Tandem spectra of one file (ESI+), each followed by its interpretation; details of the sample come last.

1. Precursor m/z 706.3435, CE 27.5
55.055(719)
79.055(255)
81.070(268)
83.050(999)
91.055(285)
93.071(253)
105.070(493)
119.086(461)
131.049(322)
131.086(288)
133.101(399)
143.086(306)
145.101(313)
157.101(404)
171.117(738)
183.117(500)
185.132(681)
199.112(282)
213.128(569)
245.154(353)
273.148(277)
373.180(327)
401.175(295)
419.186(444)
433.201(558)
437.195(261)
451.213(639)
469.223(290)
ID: Peaks explained: 451.213 C27H31O6+, 213.128 C15H17O+, 185.132 C14H17+, 171.117 C13H15+, 83.050 C5H7O+, 55.055 C4H7+. Likely formula C36H48O13 ([M+NH4]+, ion C36H52NO13+).

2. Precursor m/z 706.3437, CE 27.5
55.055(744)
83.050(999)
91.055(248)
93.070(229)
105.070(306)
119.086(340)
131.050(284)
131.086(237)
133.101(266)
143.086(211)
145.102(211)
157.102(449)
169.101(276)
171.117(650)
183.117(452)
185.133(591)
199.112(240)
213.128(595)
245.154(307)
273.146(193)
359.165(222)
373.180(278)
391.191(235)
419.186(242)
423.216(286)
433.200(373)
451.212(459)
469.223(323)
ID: Assigned ions: 451.212 C27H31O6+, 213.128 C15H17O+, 185.133 C14H17+, 171.117 C13H15+, 83.050 C5H7O+, 55.055 C4H7+. Likely formula C36H48O13 ([M+NH4]+, ion C36H52NO13+).

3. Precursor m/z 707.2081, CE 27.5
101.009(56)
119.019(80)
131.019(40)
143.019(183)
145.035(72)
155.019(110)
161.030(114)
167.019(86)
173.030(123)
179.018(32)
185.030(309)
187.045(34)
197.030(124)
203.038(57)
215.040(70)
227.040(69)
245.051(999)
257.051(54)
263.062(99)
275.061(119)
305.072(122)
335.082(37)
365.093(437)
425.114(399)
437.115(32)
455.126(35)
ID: Unassigned.

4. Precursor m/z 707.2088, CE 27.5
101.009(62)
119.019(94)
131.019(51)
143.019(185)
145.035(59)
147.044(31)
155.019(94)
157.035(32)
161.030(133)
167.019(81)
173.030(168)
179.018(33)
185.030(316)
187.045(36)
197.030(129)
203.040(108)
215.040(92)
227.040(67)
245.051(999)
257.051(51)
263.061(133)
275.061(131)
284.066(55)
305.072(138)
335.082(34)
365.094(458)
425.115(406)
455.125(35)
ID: No annotation.

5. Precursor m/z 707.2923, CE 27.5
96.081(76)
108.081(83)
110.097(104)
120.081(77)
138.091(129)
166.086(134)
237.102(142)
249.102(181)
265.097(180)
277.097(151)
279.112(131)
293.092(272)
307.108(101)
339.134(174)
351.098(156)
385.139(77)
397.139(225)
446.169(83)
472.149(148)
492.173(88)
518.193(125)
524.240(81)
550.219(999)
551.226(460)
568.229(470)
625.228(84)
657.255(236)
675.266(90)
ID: Main product ions: 568.229 C29H34N3O9+, 551.226 C26H35N2O11+, 550.219 C29H32N3O8+, 397.139 C21H21N2O6+, 293.092 C17H13N2O3+, 249.102 C16H13N2O+. Likely formula C36H42N4O11 ([M+H]+, ion C36H43N4O11+).

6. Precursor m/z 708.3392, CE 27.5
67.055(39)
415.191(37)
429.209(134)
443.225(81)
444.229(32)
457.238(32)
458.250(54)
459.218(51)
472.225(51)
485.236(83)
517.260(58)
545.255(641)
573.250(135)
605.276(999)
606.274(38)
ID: Unknown.

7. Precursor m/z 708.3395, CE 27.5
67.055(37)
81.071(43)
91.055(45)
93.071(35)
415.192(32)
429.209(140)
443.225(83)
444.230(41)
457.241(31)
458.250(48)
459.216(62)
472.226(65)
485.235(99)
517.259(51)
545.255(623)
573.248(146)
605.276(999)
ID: Unknown.

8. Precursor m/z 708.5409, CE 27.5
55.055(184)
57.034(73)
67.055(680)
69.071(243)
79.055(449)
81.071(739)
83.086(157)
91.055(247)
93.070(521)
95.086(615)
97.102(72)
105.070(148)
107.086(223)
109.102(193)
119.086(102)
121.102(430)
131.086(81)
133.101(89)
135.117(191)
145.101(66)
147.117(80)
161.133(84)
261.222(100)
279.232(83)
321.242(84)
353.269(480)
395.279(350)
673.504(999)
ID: Peaks explained: 673.504 C41H69O7+, 81.071 C6H9+, 67.055 C5H7+. Likely formula C41H70O8 ([M+NH4]+, ion C41H74NO8+).

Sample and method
Study organism: Melia azedarach
MS platform: Q Exactive
Data set: Reference metabolome of Melia azedarach, several tissues, redundant spectra removed
